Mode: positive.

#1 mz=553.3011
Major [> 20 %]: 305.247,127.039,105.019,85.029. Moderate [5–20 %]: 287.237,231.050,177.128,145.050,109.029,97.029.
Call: Likely formula C29H44O10 ([M+H]+, ion C29H45O10+). (p = 0.99). RT = 5.5 min.
Peak assignments: m/z 305.247 C20H33O2+; m/z 287.237 C20H31O+; m/z 231.050 C9H11O7+; m/z 177.128 C12H17O+; m/z 145.050 C6H9O4+; m/z 127.039 C6H7O3+; m/z 109.029 C6H5O2+; m/z 105.019 C3H5O4+; m/z 97.029 C5H5O2+; m/z 85.029 C4H5O2+

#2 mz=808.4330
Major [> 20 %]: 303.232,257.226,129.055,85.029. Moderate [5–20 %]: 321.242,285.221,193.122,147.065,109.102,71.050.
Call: Likely formula C38H62O17 ([M+NH4]+, ion C38H66NO17+). (p = 0.99). RT = 5.6 min.
Peak assignments: m/z 321.242 C20H33O3+; m/z 303.232 C20H31O2+; m/z 285.221 C20H29O+; m/z 257.226 C19H29+; m/z 193.122 C12H17O2+; m/z 147.065 C6H11O4+; m/z 129.055 C6H9O3+; m/z 109.102 C8H13+; m/z 85.029 C4H5O2+; m/z 71.050 C4H7O+

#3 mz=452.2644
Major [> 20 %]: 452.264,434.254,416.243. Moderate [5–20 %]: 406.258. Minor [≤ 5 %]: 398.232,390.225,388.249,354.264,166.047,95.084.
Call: Likely formula C24H37NO7 ([M+H]+, ion C24H38NO7+). (p = 0.80). RT = 5.6 min.
Peak assignments: m/z 452.264 precursor; m/z 434.254 C24H36NO6+ (loss of H2O); m/z 416.243 C24H34NO5+ (loss of 2 H2O); m/z 406.258 C23H36NO5+ (loss of CH2O2)

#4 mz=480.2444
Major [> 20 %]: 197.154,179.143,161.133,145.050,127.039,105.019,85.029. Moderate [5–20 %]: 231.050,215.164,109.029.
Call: Likely formula C21H34O11 ([M+NH4]+, ion C21H38NO11+). (p = 0.99). RT = 5.7 min.
Peak assignments: m/z 231.050 C9H11O7+; m/z 215.164 C12H23O3+; m/z 197.154 C12H21O2+; m/z 179.143 C12H19O+; m/z 161.133 C12H17+; m/z 145.050 C6H9O4+; m/z 127.039 C6H7O3+; m/z 109.029 C6H5O2+; m/z 105.019 C3H5O4+; m/z 85.029 C4H5O2+

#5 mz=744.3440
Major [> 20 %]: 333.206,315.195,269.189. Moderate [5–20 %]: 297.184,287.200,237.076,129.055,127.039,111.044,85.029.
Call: Likely formula C35H50O16 ([M+NH4]+, ion C35H54NO16+). (p = 0.97). RT = 5.6 min.
Peak assignments: m/z 333.206 C20H29O4+; m/z 315.195 C20H27O3+; m/z 297.184 C20H25O2+; m/z 287.200 C19H27O2+; m/z 269.189 C19H25O+; m/z 237.076 C12H13O5+; m/z 129.055 C6H9O3+; m/z 127.039 C6H7O3+; m/z 111.044 C6H7O2+; m/z 85.029 C4H5O2+

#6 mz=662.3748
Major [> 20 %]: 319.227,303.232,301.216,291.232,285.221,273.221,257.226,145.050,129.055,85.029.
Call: Likely formula C32H52O13 ([M+NH4]+, ion C32H56NO13+). (p = 0.97). RT = 5.6 min.
Peak assignments: m/z 319.227 C20H31O3+; m/z 303.232 C20H31O2+; m/z 301.216 C20H29O2+; m/z 291.232 C19H31O2+; m/z 285.221 C20H29O+; m/z 273.221 C19H29O+; m/z 257.226 C19H29+; m/z 145.050 C6H9O4+; m/z 129.055 C6H9O3+; m/z 85.029 C4H5O2+

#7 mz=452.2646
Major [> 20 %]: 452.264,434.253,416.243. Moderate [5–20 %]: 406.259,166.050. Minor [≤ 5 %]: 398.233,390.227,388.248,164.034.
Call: Likely formula C24H37NO7 ([M+H]+, ion C24H38NO7+). (p = 0.80). RT = 5.6 min.
Peak assignments: m/z 452.264 precursor; m/z 434.253 C24H36NO6+ (loss of H2O); m/z 416.243 C24H34NO5+ (loss of 2 H2O); m/z 406.259 C23H36NO5+ (loss of CH2O2); m/z 388.248 C23H34NO4+ (loss of CH2O2 + H2O); m/z 166.050 C8H8NO3+

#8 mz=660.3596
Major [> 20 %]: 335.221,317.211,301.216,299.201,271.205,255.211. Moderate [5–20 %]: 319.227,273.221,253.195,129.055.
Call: Likely formula C32H50O13 ([M+NH4]+, ion C32H54NO13+). Class: Prenol lipids. (p = 0.92). RT = 5.6 min.
Peak assignments: m/z 335.221 C20H31O4+; m/z 319.227 C20H31O3+; m/z 317.211 C20H29O3+; m/z 301.216 C20H29O2+; m/z 299.201 C20H27O2+; m/z 273.221 C19H29O+; m/z 271.205 C19H27O+; m/z 255.211 C19H27+; m/z 253.195 C19H25+; m/z 129.055 C6H9O3+

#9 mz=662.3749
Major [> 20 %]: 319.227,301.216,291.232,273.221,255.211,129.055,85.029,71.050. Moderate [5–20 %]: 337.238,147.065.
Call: Likely formula C32H52O13 ([M+NH4]+, ion C32H56NO13+). Class: Prenol lipids. (p = 0.94). RT = 5.6 min.
Peak assignments: m/z 337.238 C20H33O4+; m/z 319.227 C20H31O3+; m/z 301.216 C20H29O2+; m/z 291.232 C19H31O2+; m/z 273.221 C19H29O+; m/z 255.211 C19H27+; m/z 147.065 C6H11O4+; m/z 129.055 C6H9O3+; m/z 85.029 C4H5O2+; m/z 71.050 C4H7O+

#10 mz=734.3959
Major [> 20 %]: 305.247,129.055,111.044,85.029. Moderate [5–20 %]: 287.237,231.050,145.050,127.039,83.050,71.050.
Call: Likely formula C35H56O15 ([M+NH4]+, ion C35H60NO15+). Class: Prenol lipids. (p = 0.99). RT = 5.5 min.
Peak assignments: m/z 305.247 C20H33O2+; m/z 287.237 C20H31O+; m/z 231.050 C9H11O7+; m/z 145.050 C6H9O4+; m/z 129.055 C6H9O3+; m/z 127.039 C6H7O3+; m/z 111.044 C6H7O2+; m/z 85.029 C4H5O2+; m/z 83.050 C5H7O+; m/z 71.050 C4H7O+

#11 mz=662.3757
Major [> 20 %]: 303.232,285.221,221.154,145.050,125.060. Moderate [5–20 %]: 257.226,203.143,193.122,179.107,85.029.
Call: Likely formula C32H52O13 ([M+NH4]+, ion C32H56NO13+). (p = 0.99). RT = 5.6 min.
Peak assignments: m/z 303.232 C20H31O2+; m/z 285.221 C20H29O+; m/z 257.226 C19H29+; m/z 221.154 C14H21O2+; m/z 203.143 C14H19O+; m/z 193.122 C12H17O2+; m/z 179.107 C11H15O2+; m/z 145.050 C6H9O4+; m/z 125.060 C7H9O2+; m/z 85.029 C4H5O2+

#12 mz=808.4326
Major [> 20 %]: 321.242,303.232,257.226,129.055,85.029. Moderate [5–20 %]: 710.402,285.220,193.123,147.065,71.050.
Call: Likely formula C38H62O17 ([M+NH4]+, ion C38H66NO17+). (p = 0.99). RT = 5.6 min.
Peak assignments: m/z 321.242 C20H33O3+; m/z 303.232 C20H31O2+; m/z 285.220 C20H29O+; m/z 257.226 C19H29+; m/z 193.123 C12H17O2+; m/z 147.065 C6H11O4+; m/z 129.055 C6H9O3+; m/z 85.029 C4H5O2+; m/z 71.050 C4H7O+

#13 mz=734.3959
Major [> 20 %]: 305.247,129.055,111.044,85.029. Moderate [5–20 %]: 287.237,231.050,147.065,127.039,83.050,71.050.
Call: Likely formula C35H56O15 ([M+NH4]+, ion C35H60NO15+). (p = 0.98). RT = 5.5 min.
Peak assignments: m/z 305.247 C20H33O2+; m/z 287.237 C20H31O+; m/z 231.050 C9H11O7+; m/z 147.065 C6H11O4+; m/z 129.055 C6H9O3+; m/z 127.039 C6H7O3+; m/z 111.044 C6H7O2+; m/z 85.029 C4H5O2+; m/z 83.050 C5H7O+; m/z 71.050 C4H7O+

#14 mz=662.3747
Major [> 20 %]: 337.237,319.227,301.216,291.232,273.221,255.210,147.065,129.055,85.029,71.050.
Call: Likely formula C32H52O13 ([M+NH4]+, ion C32H56NO13+). (p = 0.93). RT = 5.6 min.
Peak assignments: m/z 337.237 C20H33O4+; m/z 319.227 C20H31O3+; m/z 301.216 C20H29O2+; m/z 291.232 C19H31O2+; m/z 273.221 C19H29O+; m/z 255.210 C19H27+; m/z 147.065 C6H11O4+; m/z 129.055 C6H9O3+; m/z 85.029 C4H5O2+; m/z 71.050 C4H7O+

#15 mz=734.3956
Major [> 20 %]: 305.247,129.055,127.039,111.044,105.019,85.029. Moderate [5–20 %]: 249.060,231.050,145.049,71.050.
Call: Likely formula C35H56O15 ([M+NH4]+, ion C35H60NO15+). (p = 0.99). RT = 5.5 min.
Peak assignments: m/z 305.247 C20H33O2+; m/z 249.060 C9H13O8+; m/z 231.050 C9H11O7+; m/z 145.049 C6H9O4+; m/z 129.055 C6H9O3+; m/z 127.039 C6H7O3+; m/z 111.044 C6H7O2+; m/z 105.019 C3H5O4+; m/z 85.029 C4H5O2+; m/z 71.050 C4H7O+

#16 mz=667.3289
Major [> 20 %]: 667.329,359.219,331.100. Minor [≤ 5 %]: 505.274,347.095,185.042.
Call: Likely formula C32H52O13 ([M+Na]+, ion C32H52NaO13+). (p = 0.99). RT = 5.6 min.
Peak assignments: m/z 667.329 precursor; m/z 359.219 C20H32NaO4+; m/z 331.100 C12H20NaO9+

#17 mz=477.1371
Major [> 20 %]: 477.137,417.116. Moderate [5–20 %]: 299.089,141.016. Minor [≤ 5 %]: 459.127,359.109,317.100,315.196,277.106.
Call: Likely formula C21H26O11 ([M+Na]+, ion C21H26NaO11+). (p = 0.97). RT = 5.6 min.
Peak assignments: m/z 477.137 precursor; m/z 417.116 C19H22NaO9+ (loss of C2H4O2); m/z 299.089 C15H16NaO5+; m/z 141.016 C4H6NaO4+

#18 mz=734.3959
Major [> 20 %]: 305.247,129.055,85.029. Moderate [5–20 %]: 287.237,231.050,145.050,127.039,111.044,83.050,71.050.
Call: Likely formula C35H56O15 ([M+NH4]+, ion C35H60NO15+). (p = 0.98). RT = 5.6 min.
Peak assignments: m/z 305.247 C20H33O2+; m/z 287.237 C20H31O+; m/z 231.050 C9H11O7+; m/z 145.050 C6H9O4+; m/z 129.055 C6H9O3+; m/z 127.039 C6H7O3+; m/z 111.044 C6H7O2+; m/z 85.029 C4H5O2+; m/z 83.050 C5H7O+; m/z 71.050 C4H7O+

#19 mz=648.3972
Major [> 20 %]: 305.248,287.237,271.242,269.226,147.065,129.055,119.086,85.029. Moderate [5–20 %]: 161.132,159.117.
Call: Likely formula C32H54O12 ([M+NH4]+, ion C32H58NO12+). (p = 0.99). RT = 5.5 min.
Peak assignments: m/z 305.248 C20H33O2+; m/z 287.237 C20H31O+; m/z 271.242 C20H31+; m/z 269.226 C20H29+; m/z 161.132 C12H17+; m/z 159.117 C12H15+; m/z 147.065 C6H11O4+; m/z 129.055 C6H9O3+; m/z 119.086 C9H11+; m/z 85.029 C4H5O2+

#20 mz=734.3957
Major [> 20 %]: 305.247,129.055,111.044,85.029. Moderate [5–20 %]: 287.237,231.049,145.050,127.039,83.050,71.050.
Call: Likely formula C35H56O15 ([M+NH4]+, ion C35H60NO15+). (p = 0.98). RT = 5.6 min.
Peak assignments: m/z 305.247 C20H33O2+; m/z 287.237 C20H31O+; m/z 145.050 C6H9O4+; m/z 129.055 C6H9O3+; m/z 127.039 C6H7O3+; m/z 111.044 C6H7O2+; m/z 85.029 C4H5O2+; m/z 83.050 C5H7O+; m/z 71.050 C4H7O+

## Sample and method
Organism or sample type: Stokesia
MS platform: Orbitrap Fusion
Study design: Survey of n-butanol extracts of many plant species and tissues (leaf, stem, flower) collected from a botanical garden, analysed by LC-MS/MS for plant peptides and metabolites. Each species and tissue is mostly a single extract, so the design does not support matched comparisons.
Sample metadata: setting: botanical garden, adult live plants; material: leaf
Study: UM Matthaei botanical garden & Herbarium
Tags: Plant peptides
Accession: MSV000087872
